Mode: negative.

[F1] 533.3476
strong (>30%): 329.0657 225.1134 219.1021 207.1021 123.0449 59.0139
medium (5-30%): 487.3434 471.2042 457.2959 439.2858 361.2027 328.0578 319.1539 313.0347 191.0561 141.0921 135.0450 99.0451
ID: The ion is C31H49O7-. Estimated probability 0.95.

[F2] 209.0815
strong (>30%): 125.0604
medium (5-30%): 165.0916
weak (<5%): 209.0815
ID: The ion is C11H13O4-. Estimated probability 1.00.

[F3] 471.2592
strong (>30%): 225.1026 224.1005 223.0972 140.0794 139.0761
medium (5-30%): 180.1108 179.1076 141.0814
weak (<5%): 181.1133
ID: Unassigned.

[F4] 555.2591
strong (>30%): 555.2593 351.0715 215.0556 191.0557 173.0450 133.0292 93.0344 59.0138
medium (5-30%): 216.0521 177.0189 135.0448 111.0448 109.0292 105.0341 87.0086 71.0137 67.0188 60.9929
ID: Level 4: C31H40O9 | [M-H]-.

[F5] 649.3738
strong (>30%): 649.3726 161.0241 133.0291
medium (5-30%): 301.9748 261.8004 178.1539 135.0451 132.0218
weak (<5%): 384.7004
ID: C39H53O8-; most likely C39H54O8 as [M-H]-. No structure assigned. Estimated probability 0.97.
Chance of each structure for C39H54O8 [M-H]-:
- 11% 3-trans-Caffeoyltormentic acid, CC1CCC2(C(=O)O)CCC3(C)C(=CCC4C5(C)CC(O)C(OC(=O)C=Cc6ccc(O)c(O)c6)C(C)(C)C5CCC43C)C2C1(C)O
- 6% CC1CCC2(C(=O)O)CCC3(C)C(=CCC4C5(C)CCC(O)C(C)(COC(=O)C=Cc6ccc(O)c(O)c6)C5CCC43C)C2C1(C)O (in silico)
- 83% something else
